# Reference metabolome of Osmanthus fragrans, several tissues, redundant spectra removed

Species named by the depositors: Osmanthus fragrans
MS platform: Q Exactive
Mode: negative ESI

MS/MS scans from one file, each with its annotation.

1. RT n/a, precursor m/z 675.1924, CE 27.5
85.0294:64 C4H5O2-
133.0296:45 C8H5O2-
161.0243:128 C9H5O3-
179.0348:42 C9H7O4-
191.0559:1000 C7H11O6-
337.0924:268
639.1910:77
What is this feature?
Composition C32H35O16-; not identified further.

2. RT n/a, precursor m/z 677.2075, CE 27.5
59.0137:54 C2H3O2-
117.0345:355 C8H5O-
119.0501:88 C8H7O-
145.0293:1000 C9H5O2-
146.0325:41
163.0399:57 C9H7O3-
633.2178:269
634.2220:48
Annotation?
Likely formula C32H38O16 ([M-H]-, ion C32H37O16-).

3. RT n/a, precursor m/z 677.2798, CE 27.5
59.0137:58 C2H3O2-
61.9882:41
117.0346:76 C8H5O-
119.0501:197 C8H7O-
134.0373:795
145.0294:77 C9H5O2-
149.0606:69
160.0164:86
163.0399:328
175.0400:71 C10H7O3-
193.0504:1000
194.0533:47
677.2835:171 C37H35F2N8O3- precursor
Best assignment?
Ion C37H35F2N8O3-; neutral C37H36F2N8O3, RDBE 23; structure open.

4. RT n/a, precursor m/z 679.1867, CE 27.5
59.0137:54 C2H3O2-
71.0137:45 C3H3O2-
85.0295:46 C4H5O2-
87.0086:50 C3H3O3-
93.0345:251 C6H5O-
119.0502:90 C8H7O-
133.0293:124 C8H5O2-
135.0451:85 C8H7O2-
161.0243:554 C9H5O3-
163.0398:85 C9H7O3-
173.0452:264 C7H9O5-
179.0347:182 C9H7O4-
191.0558:1000 C7H11O6-
192.0592:40
337.0923:328
341.0871:369
What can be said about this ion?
Composition C31H35O17-; not identified further. Likely class: Organooxygen compounds.

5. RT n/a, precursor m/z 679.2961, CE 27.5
117.0345:55 C8H5O-
119.0502:227 C8H7O-
134.0373:830
135.0401:44
149.0605:69
160.0164:117
163.0399:106
175.0397:97
193.0503:1000
194.0537:58
679.2971:135 C34H38F3N8O4- precursor
Best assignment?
Level 4: C34H39F3N8O4 | [M-H]-.

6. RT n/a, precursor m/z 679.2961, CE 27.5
117.0345:55 C8H5O-
119.0502:227 C8H7O-
134.0373:830
135.0401:44
149.0605:69
160.0164:117
163.0399:106
175.0397:97
193.0503:1000
194.0537:58
679.2971:135 C34H38F3N8O4- precursor
Best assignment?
Formula only (level 4): C34H39F3N8O4, [M-H]-.

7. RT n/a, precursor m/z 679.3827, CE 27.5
59.0137:65 C2H3O2-
96.9600:40
101.0243:31 C4H5O3-
132.0215:119
133.0294:62 C8H5O2-
134.0374:66
160.0164:554
161.0214:36
175.0398:763 C10H7O3-
176.0428:36
193.0509:68 C10H9O4-
619.3830:79
679.3843:1000 C40H55O9- precursor
Annotation?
Likely formula C40H56O9 ([M-H]-, ion C40H55O9-).

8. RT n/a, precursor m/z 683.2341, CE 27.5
133.0294:402 C8H5O2-
135.0451:271 C8H7O2-
145.0293:64 C9H5O2-
160.0528:74
161.0242:1000 C9H5O3-
162.0275:53
175.0761:47 C11H11O2-
177.0553:42 C10H9O3-
179.0347:159 C9H7O4-
323.0765:149
329.1382:43
653.2229:433
654.2261:83
683.2329:316 C35H39O14- precursor
What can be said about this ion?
Likely formula C35H40O14 ([M-H]-, ion C35H39O14-). Likely class: Lignan glycosides.

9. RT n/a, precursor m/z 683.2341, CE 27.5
133.0294:402 C8H5O2-
135.0451:271 C8H7O2-
145.0293:64 C9H5O2-
160.0528:74
161.0242:1000 C9H5O3-
162.0275:53
175.0761:47 C11H11O2-
177.0553:42 C10H9O3-
179.0347:159 C9H7O4-
323.0765:149
329.1382:43
653.2229:433
654.2261:83
683.2329:316 C35H39O14- precursor
What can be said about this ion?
Likely formula C35H40O14 ([M-H]-, ion C35H39O14-). Likely class: Lignan glycosides.

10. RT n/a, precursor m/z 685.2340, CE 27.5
59.0137:173 C2H3O2-
67.0188:117 C4H3O-
68.9981:378 C3HO2-
69.0345:115
71.0137:118
89.0244:154 C3H5O3-
95.0502:89
101.0243:808 C4H5O3-
111.0087:309 C5H3O3-
127.0400:324 C6H7O3-
139.0037:123
139.0400:127
171.0298:84 C7H7O5-
179.0558:118 C6H11O6-
259.0970:422
291.0871:1000
292.0901:82
361.1288:511
What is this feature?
C31H42O17, seen as [M-H]-. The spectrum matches Excelside b, c1cc(O)ccc1CCOC(=O)CC1C(C(=O)OC)=COC(OC2OC(COC3OC(CO)C(O)C(O)C3O)C(O)C(O)C2O)C1=CC (MSI level 2). Isomers are not excluded. Compound class: Prenol lipids.

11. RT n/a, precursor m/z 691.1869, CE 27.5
71.0138:48 C3H3O2-
85.0295:56 C4H5O2-
93.0345:261 C6H5O-
111.0451:56 C6H7O2-
119.0502:74 C8H7O-
135.0451:462 C8H7O2-
137.0245:45 C7H5O3-
155.0350:42 C7H7O4-
163.0399:90 C9H7O3-
173.0453:1000 C7H9O5-
174.0487:46
179.0348:449 C9H7O4-
191.0559:339 C7H11O6-
337.0922:99
353.0874:608
354.0901:52
Annotation?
Likely formula C32H36O17 ([M-H]-, ion C32H35O17-). Likely class: Organooxygen compounds.

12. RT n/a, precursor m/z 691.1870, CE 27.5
85.0294:57 C4H5O2-
93.0345:52 C6H5O-
163.0399:41 C9H7O3-
173.0452:69 C7H9O5-
191.0558:1000 C7H11O6-
192.0594:41
337.0927:59 C16H17O8-
353.0872:134
Identity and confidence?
Likely formula C32H36O17 ([M-H]-, ion C32H35O17-). Likely class: Organooxygen compounds.
